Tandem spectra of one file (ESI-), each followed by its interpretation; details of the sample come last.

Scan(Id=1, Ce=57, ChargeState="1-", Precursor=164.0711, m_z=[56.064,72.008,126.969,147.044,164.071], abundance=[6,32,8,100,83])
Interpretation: Ion C9H10NO2-, likely [M-H]- of C9H11NO2; structure open. Estimated probability 0.97. RT = 0.4 min.
Assigned peaks: 164.071 = C9H10NO2- (precursor); 147.044 = C9H7O2- loss of NH3; 72.008 = C2H2NO2- loss of C7H8
Candidates for C9H11NO2 [M-H]-, with the chance of each: Phenylalanine, NC(Cc1ccccc1)C(=O)O (0.38); none of these (0.62)

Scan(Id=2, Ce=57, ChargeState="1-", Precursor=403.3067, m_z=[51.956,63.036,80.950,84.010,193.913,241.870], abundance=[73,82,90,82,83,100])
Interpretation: Not annotated. RT = 0.4 min

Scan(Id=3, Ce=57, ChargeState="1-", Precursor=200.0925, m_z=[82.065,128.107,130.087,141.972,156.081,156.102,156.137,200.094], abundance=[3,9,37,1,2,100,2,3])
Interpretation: Ion C9H14NO4-, likely [M-H]- of C9H15NO4; structure open. Estimated probability 0.99. RT = 0.4 min.
Assigned peaks: 156.102 = C8H14NO2- loss of CO2; 130.087 = C6H12NO2- loss of C3H2O2; 128.107 = C7H14NO- loss of C2O3
Candidates for C9H15NO4 [M-H]-, with the chance of each: 4-methyl-2-(2-oxopropanoylamino)pentanoic acid, CC(=O)C(=O)NC(CC(C)C)C(=O)O (0.10); none of these (0.90)

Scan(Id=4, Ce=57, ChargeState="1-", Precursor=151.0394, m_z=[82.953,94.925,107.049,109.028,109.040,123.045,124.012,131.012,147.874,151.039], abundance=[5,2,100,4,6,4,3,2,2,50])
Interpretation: Ion C8H7O3-, likely [M-H]- of C8H8O3; structure open. Estimated probability 0.97. RT = 0.4 min.
Assigned peaks: 151.039 = C8H7O3- (precursor); 123.045 = C7H7O2- loss of CO; 107.049 = C7H7O- loss of CO2
Candidates for C8H8O3 [M-H]-, with the chance of each: 4-hydroxyphenylacetic acid, O=C(O)Cc1ccc(O)cc1 (0.19); Mandelic acid, O=C(O)C(O)c1ccccc1 (0.03); none of these (0.78)

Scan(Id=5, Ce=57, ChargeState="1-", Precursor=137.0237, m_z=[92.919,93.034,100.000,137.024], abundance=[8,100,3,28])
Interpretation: Ion C7H5O3-, likely [M-H]- of C7H6O3; structure open. Estimated probability 0.92. RT = 0.5 min.
Assigned peaks: 137.024 = C7H5O3- (precursor); 93.034 = C6H5O- loss of CO2
Candidates for C7H6O3 [M-H]-, with the chance of each: Salicylic acid, O=C(O)c1ccccc1O (0.36); 4-Hydroxybenzoic acid, O=C(O)c1ccc(O)cc1 (0.04); none of these (0.60)

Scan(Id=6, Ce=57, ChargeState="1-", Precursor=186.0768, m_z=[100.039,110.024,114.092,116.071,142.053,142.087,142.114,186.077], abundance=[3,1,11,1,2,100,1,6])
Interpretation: Ion C8H12NO4-, likely [M-H]- of C8H13NO4; structure open. Estimated probability 0.97. RT = 0.5 min.
Assigned peaks: 186.077 = C8H12NO4- (precursor); 142.087 = C7H12NO2- loss of CO2; 114.092 = C6H12NO- loss of C2O3

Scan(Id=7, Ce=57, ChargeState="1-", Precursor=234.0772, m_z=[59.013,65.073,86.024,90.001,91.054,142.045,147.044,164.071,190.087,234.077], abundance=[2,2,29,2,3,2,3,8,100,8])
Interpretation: Ion C12H12NO4-, likely [M-H]- of C12H13NO4; structure open. Estimated probability 0.99. RT = 0.5 min.
Assigned peaks: 234.077 = C12H12NO4- (precursor); 190.087 = C11H12NO2- loss of CO2; 164.071 = C9H10NO2- loss of C3H2O2; 86.024 = C3H4NO2- loss of C9H8O2
Candidates for C12H13NO4 [M-H]-, with the chance of each: 2-(2-oxopropanoylamino)-3-phenylpropanoic acid, CC(=O)C(=O)NC(Cc1ccccc1)C(=O)O (0.29); 2-[[(2S)-oxirane-2-carbonyl]amino]-3-phenylpropanoic acid, O=C(O)C(Cc1ccccc1)NC(=O)C1CO1 (0.05); 2-(2-carboxyethylideneamino)-3-phenylpropanoic acid, O=C(O)CC=NC(Cc1ccccc1)C(=O)O (0.04); none of these (0.62)

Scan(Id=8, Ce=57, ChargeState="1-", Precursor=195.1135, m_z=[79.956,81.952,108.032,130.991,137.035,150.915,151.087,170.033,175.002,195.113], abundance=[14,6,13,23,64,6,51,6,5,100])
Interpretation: Ion C10H15N2O2-, likely [M-H]- of C10H16N2O2; structure open. Estimated probability 0.96. RT = 0.5 min.
Assigned peaks: 195.113 = C10H15N2O2- (precursor); 151.087 = C8H11N2O- loss of C2H4O; 137.035 = C6H5N2O2- loss of C4H10
Candidates for C10H16N2O2 [M-H]-, with the chance of each: CC(C)Cc1ncc(C(C)O)[nH]c1=O (in silico) (0.13); CCC(C)c1ncc(C(C)O)[nH]c1=O (in silico) (0.05); CC(C)Cc1cnc(C(C)O)c(=O)[nH]1 (in silico) (0.04); none of these (0.78)

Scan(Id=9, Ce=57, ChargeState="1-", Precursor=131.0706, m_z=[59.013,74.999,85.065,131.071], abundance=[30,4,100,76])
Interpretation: Composition C6H11O3-; not identified further. Estimated probability 1.00. RT = 0.5 min.
Assigned peaks: 131.071 = C6H11O3- (precursor); 85.065 = C5H9O- loss of CH2O2; 59.013 = C2H3O2- loss of C4H8O

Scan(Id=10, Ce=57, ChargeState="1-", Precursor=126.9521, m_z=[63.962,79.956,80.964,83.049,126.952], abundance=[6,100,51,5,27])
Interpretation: Ion CH3O3S2-, likely [M-H]- of CH4O3S2; structure open. Estimated probability 0.99. RT = 0.5 min.
Assigned peaks: 126.952 = CH3O3S2- (precursor); 80.964 = HO3S- loss of CH2S
Candidates for CH4O3S2 [M-H]-, with the chance of each: sulfanylmethanesulfonic acid, O=S(=O)(O)CS (0.38); sulfosulfanylmethane, CSS(=O)(=O)O (0.37); none of these (0.25)

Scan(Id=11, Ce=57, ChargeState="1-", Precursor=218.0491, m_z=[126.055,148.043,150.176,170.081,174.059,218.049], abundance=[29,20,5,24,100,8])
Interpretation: Ion C8H12NO4S-, likely [M-H]- of C8H13NO4S; structure open. Class: Carboxylic acids and derivatives. Estimated probability 0.98. RT = 0.5 min.
Assigned peaks: 218.049 = C8H12NO4S- (precursor); 174.059 = C7H12NO2S- loss of CO2; 170.081 = C8H12NO3- loss of OS; 148.043 = C5H10NO2S- loss of C3H2O2; 126.055 = C6H8NO2- loss of C2H4O2S
Candidates for C8H13NO4S [M-H]-, with the chance of each: CSCCC(NC(=O)C(C)=O)C(=O)O (in silico) (0.21); none of these (0.79)

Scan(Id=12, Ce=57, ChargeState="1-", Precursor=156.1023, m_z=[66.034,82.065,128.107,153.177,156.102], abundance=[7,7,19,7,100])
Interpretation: Composition C8H14NO2-; not identified further. Estimated probability 0.98. RT = 0.5 min.
Assigned peaks: 156.102 = C8H14NO2- (precursor); 128.107 = C7H14NO- loss of CO; 82.065 = C5H8N- loss of C3H6O2; 66.034 = C4H4N- loss of C4H10O2

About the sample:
MS platform: Thermo Q Exactive HF hybrid Orbitrap
This injection: material: bacterial growth medium; medium: Brain Heart Infusion; run type: medium control; treatment: Amisulpride; dose: 20 µM; chromatography: HILIC; ACQUITY UPLC BEH Amide (150 x 2.1mm,1.7um)
Data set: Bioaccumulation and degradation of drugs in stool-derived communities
